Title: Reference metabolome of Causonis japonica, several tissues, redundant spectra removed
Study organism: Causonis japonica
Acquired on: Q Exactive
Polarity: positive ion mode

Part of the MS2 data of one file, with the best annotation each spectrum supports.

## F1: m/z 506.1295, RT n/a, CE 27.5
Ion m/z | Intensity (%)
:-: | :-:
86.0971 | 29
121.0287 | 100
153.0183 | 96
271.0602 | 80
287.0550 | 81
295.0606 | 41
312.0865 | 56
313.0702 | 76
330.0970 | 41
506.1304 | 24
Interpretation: Ion formula probably C23H24NO12+.
Peaks: 86.0971 = C5H12N+; 121.0287 = C7H5O2+; 153.0183 = C7H5O4+; 271.0602 = C15H11O5+; 287.0550 = C15H11O6+; 295.0606 = C17H11O5+; 312.0865 = C17H14NO5+ (loss of C6H10O7); 313.0702 = C17H13O6+ (loss of C6H11NO6); 330.0970 = C17H16NO6+ (loss of C6H8O6); 506.1304 = C23H24NO12+ (precursor)

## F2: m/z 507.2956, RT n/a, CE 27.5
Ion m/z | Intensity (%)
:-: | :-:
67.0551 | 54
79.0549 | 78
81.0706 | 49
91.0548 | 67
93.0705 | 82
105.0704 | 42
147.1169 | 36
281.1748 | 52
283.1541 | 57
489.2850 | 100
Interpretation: Ion formula probably C28H43O8+.
Peaks: 67.0551 = C5H7+; 79.0549 = C6H7+; 81.0706 = C6H9+; 91.0548 = C7H7+; 93.0705 = C7H9+; 105.0704 = C8H9+; 147.1169 = C11H15+; 281.1748 = C16H25O4+; 283.1541 = C15H23O5+; 489.2850 = C28H41O7+ (loss of H2O)

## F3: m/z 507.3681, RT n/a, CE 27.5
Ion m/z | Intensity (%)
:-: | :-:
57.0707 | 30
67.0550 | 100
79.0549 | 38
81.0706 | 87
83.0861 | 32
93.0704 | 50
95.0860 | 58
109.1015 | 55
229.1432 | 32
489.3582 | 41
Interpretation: Ion formula C30H51O6+; adduct and structure open.
Peaks: 57.0707 = C4H9+; 67.0550 = C5H7+; 79.0549 = C6H7+; 81.0706 = C6H9+; 83.0861 = C6H11+; 93.0704 = C7H9+; 95.0860 = C7H11+; 109.1015 = C8H13+; 229.1432 = C12H21O4+; 489.3582 = C30H49O5+ (loss of H2O)

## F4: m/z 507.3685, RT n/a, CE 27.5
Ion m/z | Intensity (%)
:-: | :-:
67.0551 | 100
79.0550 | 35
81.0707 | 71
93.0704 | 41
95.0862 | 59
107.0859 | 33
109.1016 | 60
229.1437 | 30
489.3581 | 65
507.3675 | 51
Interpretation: Ion formula C30H51O6+; adduct and structure open.
Peaks: 67.0551 = C5H7+; 79.0550 = C6H7+; 81.0707 = C6H9+; 93.0704 = C7H9+; 95.0862 = C7H11+; 107.0859 = C8H11+; 109.1016 = C8H13+; 229.1437 = C12H21O4+; 489.3581 = C30H49O5+ (loss of H2O); 507.3675 = C30H51O6+ (precursor)

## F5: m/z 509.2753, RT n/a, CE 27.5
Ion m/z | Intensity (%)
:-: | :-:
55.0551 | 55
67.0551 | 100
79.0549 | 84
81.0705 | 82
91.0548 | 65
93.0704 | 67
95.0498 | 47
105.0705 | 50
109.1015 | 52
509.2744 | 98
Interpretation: Ion formula C27H41O9+; adduct and structure open.
Peaks: 55.0551 = C4H7+; 67.0551 = C5H7+; 79.0549 = C6H7+; 81.0705 = C6H9+; 91.0548 = C7H7+; 93.0704 = C7H9+; 95.0498 = C6H7O+; 105.0705 = C8H9+; 109.1015 = C8H13+; 509.2744 = C27H41O9+ (precursor)

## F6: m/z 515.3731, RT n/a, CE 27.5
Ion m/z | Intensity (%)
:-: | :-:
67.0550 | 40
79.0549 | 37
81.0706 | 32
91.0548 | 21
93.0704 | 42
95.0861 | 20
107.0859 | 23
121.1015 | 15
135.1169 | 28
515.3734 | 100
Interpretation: Ion formula C32H51O5+; adduct and structure open.
Peaks: 67.0550 = C5H7+; 79.0549 = C6H7+; 81.0706 = C6H9+; 91.0548 = C7H7+; 93.0704 = C7H9+; 95.0861 = C7H11+; 107.0859 = C8H11+; 121.1015 = C9H13+; 135.1169 = C10H15+; 515.3734 = C32H51O5+ (precursor)

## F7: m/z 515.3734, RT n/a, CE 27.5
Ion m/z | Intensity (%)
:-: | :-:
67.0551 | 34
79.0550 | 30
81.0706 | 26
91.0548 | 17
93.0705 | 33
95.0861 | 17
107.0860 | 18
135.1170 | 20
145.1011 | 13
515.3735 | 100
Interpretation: Ion formula C32H51O5+; adduct and structure open.
Peaks: 67.0551 = C5H7+; 79.0550 = C6H7+; 81.0706 = C6H9+; 91.0548 = C7H7+; 93.0705 = C7H9+; 95.0861 = C7H11+; 107.0860 = C8H11+; 135.1170 = C10H15+; 145.1011 = C11H13+; 515.3735 = C32H51O5+ (precursor)

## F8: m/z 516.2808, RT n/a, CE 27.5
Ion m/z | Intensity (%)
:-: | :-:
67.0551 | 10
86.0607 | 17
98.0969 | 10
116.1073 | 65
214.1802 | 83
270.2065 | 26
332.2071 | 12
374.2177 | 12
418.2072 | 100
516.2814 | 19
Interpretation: Ion formula probably C25H42NO10+.
Peaks: 67.0551 = C5H7+; 86.0607 = C4H8NO+; 98.0969 = C6H12N+; 116.1073 = C6H14NO+; 214.1802 = C12H24NO2+; 270.2065 = C15H28NO3+; 332.2071 = C16H30NO6+ (loss of C9H12O4); 374.2177 = C18H32NO7+ (loss of C7H10O3); 418.2072 = C19H32NO9+ (loss of C6H10O); 516.2814 = C25H42NO10+ (precursor)

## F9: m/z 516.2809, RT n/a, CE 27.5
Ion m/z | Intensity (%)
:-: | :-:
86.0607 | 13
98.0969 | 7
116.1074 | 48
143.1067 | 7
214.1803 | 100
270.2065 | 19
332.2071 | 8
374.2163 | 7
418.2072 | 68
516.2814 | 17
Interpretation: Ion formula probably C25H42NO10+.
Peaks: 86.0607 = C4H8NO+; 98.0969 = C6H12N+; 116.1074 = C6H14NO+; 143.1067 = C8H15O2+; 214.1803 = C12H24NO2+; 270.2065 = C15H28NO3+; 332.2071 = C16H30NO6+ (loss of C9H12O4); 418.2072 = C19H32NO9+ (loss of C6H10O); 516.2814 = C25H42NO10+ (precursor)

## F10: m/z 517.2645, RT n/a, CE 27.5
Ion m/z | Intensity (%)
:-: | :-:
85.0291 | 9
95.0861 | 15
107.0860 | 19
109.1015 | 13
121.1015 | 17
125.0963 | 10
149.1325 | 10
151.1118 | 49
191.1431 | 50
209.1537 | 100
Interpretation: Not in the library, but it fragments like Salvionoside B (CC1=CC(=O)CC(C)(C)C1C=CC(C)OC1OC(CO)C(O)C(O)C1OC1OCC(O)(CO)C1O) offset by +14.0157 = +CH2. 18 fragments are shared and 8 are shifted. That gives C25H40O11 ([M+H]+). Most simply one more CH2 (methylated form or homolog), position undetermined. Treat the relationship as a lead only.
Peaks: 95.0861 = C7H11+; 107.0860 = C8H11+; 109.1015 = C8H13+; 121.1015 = C9H13+; 149.1325 = C11H17+; 151.1118 = C10H15O+; 191.1431 = C13H19O+; 209.1537 = C13H21O2+

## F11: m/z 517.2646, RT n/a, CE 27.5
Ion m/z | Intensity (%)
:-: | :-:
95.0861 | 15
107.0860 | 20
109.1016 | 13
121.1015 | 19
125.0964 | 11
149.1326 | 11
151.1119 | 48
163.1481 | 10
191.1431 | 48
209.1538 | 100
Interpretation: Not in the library, but it fragments like Salvionoside B (CC1=CC(=O)CC(C)(C)C1C=CC(C)OC1OC(CO)C(O)C(O)C1OC1OCC(O)(CO)C1O) offset by +14.0157 = +CH2. 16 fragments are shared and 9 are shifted. So [M+H]+ of C25H40O11. Most simply one more CH2 (methylated form or homolog), position undetermined. The link is tentative.
Peaks: 95.0861 = C7H11+; 107.0860 = C8H11+; 109.1016 = C8H13+; 121.1015 = C9H13+; 149.1326 = C11H17+; 151.1119 = C10H15O+; 163.1481 = C12H19+; 191.1431 = C13H19O+; 209.1538 = C13H21O2+

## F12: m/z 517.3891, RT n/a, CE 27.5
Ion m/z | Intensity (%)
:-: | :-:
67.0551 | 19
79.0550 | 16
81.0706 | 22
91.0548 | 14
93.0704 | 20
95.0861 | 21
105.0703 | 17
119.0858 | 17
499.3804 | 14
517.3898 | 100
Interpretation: Ion formula C32H53O5+; adduct and structure open.
Peaks: 67.0551 = C5H7+; 79.0550 = C6H7+; 81.0706 = C6H9+; 91.0548 = C7H7+; 93.0704 = C7H9+; 95.0861 = C7H11+; 105.0703 = C8H9+; 119.0858 = C9H11+; 499.3804 = C32H51O4+ (loss of H2O); 517.3898 = C32H53O5+ (precursor)

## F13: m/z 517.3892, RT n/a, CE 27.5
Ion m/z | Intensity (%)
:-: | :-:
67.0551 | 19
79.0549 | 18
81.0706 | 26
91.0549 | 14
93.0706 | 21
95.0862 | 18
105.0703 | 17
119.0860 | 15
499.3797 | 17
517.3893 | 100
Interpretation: Ion formula C32H53O5+; adduct and structure open.
Peaks: 67.0551 = C5H7+; 79.0549 = C6H7+; 81.0706 = C6H9+; 91.0549 = C7H7+; 93.0706 = C7H9+; 95.0862 = C7H11+; 105.0703 = C8H9+; 119.0860 = C9H11+; 499.3797 = C32H51O4+ (loss of H2O); 517.3893 = C32H53O5+ (precursor)

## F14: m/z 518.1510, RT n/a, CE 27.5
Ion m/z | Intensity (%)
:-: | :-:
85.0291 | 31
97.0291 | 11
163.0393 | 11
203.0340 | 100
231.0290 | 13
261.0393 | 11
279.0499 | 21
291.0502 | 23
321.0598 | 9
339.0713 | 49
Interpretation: Likely formula C21H24O14 ([M+NH4]+, ion C21H28NO14+).
Peaks: 85.0291 = C4H5O2+; 97.0291 = C5H5O2+; 163.0393 = C9H7O3+; 203.0340 = C11H7O4+; 231.0290 = C12H7O5+; 261.0393 = C13H9O6+; 279.0499 = C13H11O7+; 291.0502 = C14H11O7+; 339.0713 = C15H15O9+ (loss of C6H13NO5)

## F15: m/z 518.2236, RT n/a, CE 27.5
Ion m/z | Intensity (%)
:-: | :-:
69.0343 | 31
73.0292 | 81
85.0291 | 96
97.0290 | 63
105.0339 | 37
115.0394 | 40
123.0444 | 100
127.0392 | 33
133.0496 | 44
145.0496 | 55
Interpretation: Likely formula C23H32O12 ([M+NH4]+, ion C23H36NO12+).
Peaks: 69.0343 = C4H5O+; 73.0292 = C3H5O2+; 85.0291 = C4H5O2+; 97.0290 = C5H5O2+; 105.0339 = C7H5O+; 115.0394 = C5H7O3+; 123.0444 = C7H7O2+; 127.0392 = C6H7O3+; 133.0496 = C5H9O4+; 145.0496 = C6H9O4+

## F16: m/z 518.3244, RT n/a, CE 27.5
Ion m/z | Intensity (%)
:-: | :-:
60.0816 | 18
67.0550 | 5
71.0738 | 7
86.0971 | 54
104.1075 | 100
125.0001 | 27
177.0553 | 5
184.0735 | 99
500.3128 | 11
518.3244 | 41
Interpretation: LPC 18:3, C26H48NO7P, [M+H]+; lysophosphatidylcholine by its class-specific fragments.
Peaks: 60.0816 = C3H10N+; 67.0550 = C5H7+; 86.0971 = C5H12N+; 104.1075 = C5H14NO+; 125.0001 = C2H6O4P+; 177.0553 = C10H9O3+; 184.0735 = C5H15NO4P+; 500.3128 = C26H47NO6P+ (loss of H2O); 518.3244 = C26H49NO7P+ (precursor)

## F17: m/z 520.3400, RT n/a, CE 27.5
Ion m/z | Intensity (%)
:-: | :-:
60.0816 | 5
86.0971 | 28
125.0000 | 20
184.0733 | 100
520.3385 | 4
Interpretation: [M+H]+ of LPC 18:2, C26H50NO7P (rule-based lipid annotation). Double-bond position and branching are not determined.
Peaks: 60.0816 = C3H10N+; 86.0971 = C5H12N+; 125.0000 = C2H6O4P+; 184.0733 = C5H15NO4P+; 520.3385 = C26H51NO7P+ (precursor)

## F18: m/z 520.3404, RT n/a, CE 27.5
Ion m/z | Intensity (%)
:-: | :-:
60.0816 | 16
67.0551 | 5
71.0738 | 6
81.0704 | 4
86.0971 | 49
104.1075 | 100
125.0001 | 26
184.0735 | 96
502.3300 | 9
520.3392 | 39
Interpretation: LPC 18:2, C26H50NO7P, [M+H]+; lysophosphatidylcholine by its class-specific fragments.
Peaks: 60.0816 = C3H10N+; 67.0551 = C5H7+; 81.0704 = C6H9+; 86.0971 = C5H12N+; 104.1075 = C5H14NO+; 125.0001 = C2H6O4P+; 184.0735 = C5H15NO4P+; 502.3300 = C26H49NO6P+ (loss of H2O); 520.3392 = C26H51NO7P+ (precursor)

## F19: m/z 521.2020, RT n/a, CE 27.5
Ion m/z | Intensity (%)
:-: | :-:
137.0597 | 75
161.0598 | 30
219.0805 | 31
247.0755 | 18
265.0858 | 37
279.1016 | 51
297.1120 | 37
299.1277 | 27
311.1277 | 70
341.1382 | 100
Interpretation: Ion formula C26H33O11+; adduct and structure open.
Peaks: 137.0597 = C8H9O2+; 161.0598 = C10H9O2+; 219.0805 = C16H11O+; 247.0755 = C17H11O2+; 265.0858 = C17H13O3+; 279.1016 = C18H15O3+; 297.1120 = C18H17O4+; 299.1277 = C18H19O4+; 311.1277 = C19H19O4+; 341.1382 = C20H21O5+ (loss of C6H12O6)
Structure candidates for C26H32O11 [M+H]+, most likely first: Dehydrodiconiferyl alcohol 4-O-beta-D-glucopyranoside, COc1cc(C2Oc3c(OC)cc(C=CCO)cc3C2CO)ccc1OC1OC(CO)C(O)C(O)C1O, p=11%; not listed, p=89%

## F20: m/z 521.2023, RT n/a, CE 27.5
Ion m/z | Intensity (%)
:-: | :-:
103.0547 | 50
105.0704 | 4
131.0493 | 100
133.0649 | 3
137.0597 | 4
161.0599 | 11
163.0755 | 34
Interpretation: Ion formula C26H33O11+; adduct and structure open.
Peaks: 103.0547 = C8H7+; 105.0704 = C8H9+; 131.0493 = C9H7O+; 161.0599 = C10H9O2+; 163.0755 = C10H11O2+

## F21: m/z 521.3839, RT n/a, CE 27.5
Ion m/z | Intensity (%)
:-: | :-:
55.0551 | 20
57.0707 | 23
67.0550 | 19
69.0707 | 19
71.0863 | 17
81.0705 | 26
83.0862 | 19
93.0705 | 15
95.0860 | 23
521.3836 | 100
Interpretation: Ion formula C31H53O6+; adduct and structure open.
Peaks: 55.0551 = C4H7+; 57.0707 = C4H9+; 67.0550 = C5H7+; 69.0707 = C5H9+; 71.0863 = C5H11+; 81.0705 = C6H9+; 83.0862 = C6H11+; 93.0705 = C7H9+; 95.0860 = C7H11+; 521.3836 = C31H53O6+ (precursor)

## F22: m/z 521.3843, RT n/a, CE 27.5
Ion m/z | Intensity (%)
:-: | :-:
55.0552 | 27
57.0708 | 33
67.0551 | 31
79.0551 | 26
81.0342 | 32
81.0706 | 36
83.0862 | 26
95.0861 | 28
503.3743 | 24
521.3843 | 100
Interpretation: Ion formula C31H53O6+; adduct and structure open.
Peaks: 55.0552 = C4H7+; 57.0708 = C4H9+; 67.0551 = C5H7+; 79.0551 = C6H7+; 81.0342 = C5H5O+; 81.0706 = C6H9+; 83.0862 = C6H11+; 95.0861 = C7H11+; 503.3743 = C31H51O5+ (loss of H2O); 521.3843 = C31H53O6+ (precursor)

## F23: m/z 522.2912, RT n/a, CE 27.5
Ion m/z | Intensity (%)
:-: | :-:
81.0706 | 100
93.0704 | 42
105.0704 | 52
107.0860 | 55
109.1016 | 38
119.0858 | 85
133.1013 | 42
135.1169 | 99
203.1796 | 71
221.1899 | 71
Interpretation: Likely formula C24H40O11 ([M+NH4]+, ion C24H44NO11+).
Peaks: 81.0706 = C6H9+; 93.0704 = C7H9+; 105.0704 = C8H9+; 107.0860 = C8H11+; 109.1016 = C8H13+; 119.0858 = C9H11+; 133.1013 = C10H13+; 135.1169 = C10H15+; 203.1796 = C15H23+; 221.1899 = C15H25O+

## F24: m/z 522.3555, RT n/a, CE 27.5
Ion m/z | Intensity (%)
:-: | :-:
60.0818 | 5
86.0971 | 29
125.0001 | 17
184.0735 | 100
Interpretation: lysophosphatidylcholine; LPC 18:1; C26H52NO7P; [M+H]+. Double-bond position and branching are not determined.
Peaks: 60.0818 = C3H10N+; 86.0971 = C5H12N+; 125.0001 = C2H6O4P+; 184.0735 = C5H15NO4P+

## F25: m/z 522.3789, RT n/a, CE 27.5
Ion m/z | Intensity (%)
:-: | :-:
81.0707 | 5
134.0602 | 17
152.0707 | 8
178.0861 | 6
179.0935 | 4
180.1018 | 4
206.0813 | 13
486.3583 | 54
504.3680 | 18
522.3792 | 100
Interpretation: Ion formula C30H52NO6+; adduct and structure open.
Peaks: 81.0707 = C6H9+; 134.0602 = C8H8NO+; 152.0707 = C8H10NO2+; 178.0861 = C10H12NO2+; 180.1018 = C10H14NO2+; 206.0813 = C11H12NO3+; 486.3583 = C30H48NO4+ (loss of 2 H2O); 504.3680 = C30H50NO5+ (loss of H2O); 522.3792 = C30H52NO6+ (precursor)

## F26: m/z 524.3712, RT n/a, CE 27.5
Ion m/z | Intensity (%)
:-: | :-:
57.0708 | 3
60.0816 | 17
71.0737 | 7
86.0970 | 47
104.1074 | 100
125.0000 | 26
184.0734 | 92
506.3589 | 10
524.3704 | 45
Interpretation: Lipid: LPC 18:0 (C26H54NO7P, [M+H]+). The spectrum gives chain length, not branching or attachment site.
Peaks: 60.0816 = C3H10N+; 86.0970 = C5H12N+; 104.1074 = C5H14NO+; 125.0000 = C2H6O4P+; 184.0734 = C5H15NO4P+; 524.3704 = C26H55NO7P+ (precursor)

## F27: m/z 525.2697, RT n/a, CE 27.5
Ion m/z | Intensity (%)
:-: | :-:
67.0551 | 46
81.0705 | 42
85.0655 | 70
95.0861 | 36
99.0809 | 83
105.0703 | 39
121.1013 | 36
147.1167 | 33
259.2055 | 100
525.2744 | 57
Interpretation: Not annotated.

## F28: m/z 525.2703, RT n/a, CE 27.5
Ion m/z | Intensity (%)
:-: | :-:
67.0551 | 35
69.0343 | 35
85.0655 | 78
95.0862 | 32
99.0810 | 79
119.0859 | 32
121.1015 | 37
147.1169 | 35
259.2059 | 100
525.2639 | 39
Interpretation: Ion formula C27H41O10+; adduct and structure open.
Peaks: 67.0551 = C5H7+; 69.0343 = C4H5O+; 85.0655 = C5H9O+; 95.0862 = C7H11+; 99.0810 = C6H11O+; 119.0859 = C9H11+; 121.1015 = C9H13+; 147.1169 = C11H15+; 259.2059 = C18H27O+

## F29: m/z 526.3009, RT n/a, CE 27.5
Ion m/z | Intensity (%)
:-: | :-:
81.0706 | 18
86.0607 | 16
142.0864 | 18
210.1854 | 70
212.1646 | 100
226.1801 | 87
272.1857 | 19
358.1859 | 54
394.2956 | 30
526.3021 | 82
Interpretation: The ion is best explained as C27H44NO9+.
Peaks: 81.0706 = C6H9+; 86.0607 = C4H8NO+; 142.0864 = C7H12NO2+; 210.1854 = C13H24NO+; 212.1646 = C12H22NO2+; 226.1801 = C13H24NO2+; 272.1857 = C14H26NO4+; 358.1859 = C17H28NO7+ (loss of C10H16O2); 394.2956 = C23H40NO4+ (loss of C4H4O5); 526.3021 = C27H44NO9+ (precursor)

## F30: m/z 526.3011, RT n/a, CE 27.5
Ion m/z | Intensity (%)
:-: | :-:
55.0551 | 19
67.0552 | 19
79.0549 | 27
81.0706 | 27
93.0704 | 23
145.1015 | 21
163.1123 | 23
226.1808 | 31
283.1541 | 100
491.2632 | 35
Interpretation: Ion formula C27H44NO9+; adduct and structure open.
Peaks: 55.0551 = C4H7+; 67.0552 = C5H7+; 79.0549 = C6H7+; 81.0706 = C6H9+; 93.0704 = C7H9+; 145.1015 = C11H13+; 163.1123 = C11H15O+; 226.1808 = C13H24NO2+; 283.1541 = C15H23O5+; 491.2632 = C27H39O8+ (loss of H2O + NH3)

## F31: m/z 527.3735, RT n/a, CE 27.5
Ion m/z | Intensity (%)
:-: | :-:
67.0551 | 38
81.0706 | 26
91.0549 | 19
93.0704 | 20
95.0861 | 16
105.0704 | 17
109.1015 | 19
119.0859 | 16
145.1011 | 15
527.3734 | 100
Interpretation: Ion formula C33H51O5+; adduct and structure open.
Peaks: 67.0551 = C5H7+; 81.0706 = C6H9+; 91.0549 = C7H7+; 93.0704 = C7H9+; 95.0861 = C7H11+; 105.0704 = C8H9+; 109.1015 = C8H13+; 119.0859 = C9H11+; 145.1011 = C11H13+; 527.3734 = C33H51O5+ (precursor)

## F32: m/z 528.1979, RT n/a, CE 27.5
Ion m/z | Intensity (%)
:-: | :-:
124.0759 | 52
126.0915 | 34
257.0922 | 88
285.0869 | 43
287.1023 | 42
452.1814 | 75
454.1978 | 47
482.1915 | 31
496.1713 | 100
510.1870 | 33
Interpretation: Likely formula C26H29N3O9 ([M+H]+, ion C26H30N3O9+).
Peaks: 124.0759 = C7H10NO+; 126.0915 = C7H12NO+; 257.0922 = C14H13N2O3+; 285.0869 = C15H13N2O4+; 287.1023 = C15H15N2O4+; 452.1814 = C24H26N3O6+ (loss of C2H4O3); 454.1978 = C24H28N3O6+ (loss of C2H2O3); 482.1915 = C25H28N3O7+ (loss of CH2O2); 496.1713 = C25H26N3O8+ (loss of CH4O); 510.1870 = C26H28N3O8+ (loss of H2O)

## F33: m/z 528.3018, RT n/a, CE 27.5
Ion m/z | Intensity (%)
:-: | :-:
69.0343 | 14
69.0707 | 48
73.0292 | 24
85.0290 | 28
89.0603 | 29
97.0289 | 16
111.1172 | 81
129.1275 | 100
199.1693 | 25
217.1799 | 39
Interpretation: Likely formula C23H42O12 ([M+NH4]+, ion C23H46NO12+).
Peaks: 69.0343 = C4H5O+; 69.0707 = C5H9+; 73.0292 = C3H5O2+; 85.0290 = C4H5O2+; 89.0603 = C4H9O2+; 97.0289 = C5H5O2+; 111.1172 = C8H15+; 129.1275 = C8H17O+; 199.1693 = C12H23O2+; 217.1799 = C12H25O3+

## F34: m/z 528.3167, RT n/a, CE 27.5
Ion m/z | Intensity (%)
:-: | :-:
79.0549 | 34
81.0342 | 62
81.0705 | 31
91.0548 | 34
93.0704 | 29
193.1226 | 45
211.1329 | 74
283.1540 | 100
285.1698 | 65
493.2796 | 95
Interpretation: Likely formula C27H42O9 ([M+NH4]+, ion C27H46NO9+).
Peaks: 79.0549 = C6H7+; 81.0342 = C5H5O+; 81.0705 = C6H9+; 91.0548 = C7H7+; 93.0704 = C7H9+; 193.1226 = C12H17O2+; 211.1329 = C12H19O3+; 283.1540 = C15H23O5+; 285.1698 = C15H25O5+; 493.2796 = C27H41O8+ (loss of H2O + NH3)

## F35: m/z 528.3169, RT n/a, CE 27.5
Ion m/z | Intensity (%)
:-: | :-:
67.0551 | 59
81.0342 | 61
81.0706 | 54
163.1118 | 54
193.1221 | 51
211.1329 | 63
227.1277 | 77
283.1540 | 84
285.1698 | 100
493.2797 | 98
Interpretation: Likely formula C27H42O9 ([M+NH4]+, ion C27H46NO9+).
Peaks: 67.0551 = C5H7+; 81.0342 = C5H5O+; 81.0706 = C6H9+; 163.1118 = C11H15O+; 193.1221 = C12H17O2+; 211.1329 = C12H19O3+; 227.1277 = C12H19O4+; 283.1540 = C15H23O5+; 285.1698 = C15H25O5+; 493.2797 = C27H41O8+ (loss of H2O + NH3)

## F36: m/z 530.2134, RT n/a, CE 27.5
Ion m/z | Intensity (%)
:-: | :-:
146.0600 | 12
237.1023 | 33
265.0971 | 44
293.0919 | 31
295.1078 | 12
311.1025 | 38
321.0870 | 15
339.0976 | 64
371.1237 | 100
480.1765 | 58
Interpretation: Likely formula C26H31N3O9 ([M+H]+, ion C26H32N3O9+). Class: Carboxylic acids and derivatives.
Peaks: 146.0600 = C9H8NO+; 237.1023 = C15H13N2O+; 265.0971 = C16H13N2O2+; 293.0919 = C17H13N2O3+; 295.1078 = C17H15N2O3+; 311.1025 = C17H15N2O4+; 321.0870 = C18H13N2O4+; 339.0976 = C18H15N2O5+ (loss of C8H17NO4); 371.1237 = C19H19N2O6+ (loss of C7H13NO3); 480.1765 = C25H26N3O7+ (loss of CH6O2)

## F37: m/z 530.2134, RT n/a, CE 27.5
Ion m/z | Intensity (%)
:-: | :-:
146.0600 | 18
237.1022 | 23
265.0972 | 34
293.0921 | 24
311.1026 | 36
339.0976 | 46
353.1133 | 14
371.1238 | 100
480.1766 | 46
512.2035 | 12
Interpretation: Likely formula C26H31N3O9 ([M+H]+, ion C26H32N3O9+). Class: Carboxylic acids and derivatives.
Peaks: 146.0600 = C9H8NO+; 237.1022 = C15H13N2O+; 265.0972 = C16H13N2O2+; 293.0921 = C17H13N2O3+; 311.1026 = C17H15N2O4+; 339.0976 = C18H15N2O5+ (loss of C8H17NO4); 353.1133 = C19H17N2O5+ (loss of C7H15NO4); 371.1238 = C19H19N2O6+ (loss of C7H13NO3); 480.1766 = C25H26N3O7+ (loss of CH6O2); 512.2035 = C26H30N3O8+ (loss of H2O)

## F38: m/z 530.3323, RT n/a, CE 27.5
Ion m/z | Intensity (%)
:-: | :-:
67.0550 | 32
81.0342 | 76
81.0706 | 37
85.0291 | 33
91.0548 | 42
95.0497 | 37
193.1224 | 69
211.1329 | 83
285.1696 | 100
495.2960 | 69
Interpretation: Likely formula C27H44O9 ([M+NH4]+, ion C27H48NO9+).
Peaks: 67.0550 = C5H7+; 81.0342 = C5H5O+; 81.0706 = C6H9+; 85.0291 = C4H5O2+; 91.0548 = C7H7+; 95.0497 = C6H7O+; 193.1224 = C12H17O2+; 211.1329 = C12H19O3+; 285.1696 = C15H25O5+; 495.2960 = C27H43O8+ (loss of H2O + NH3)
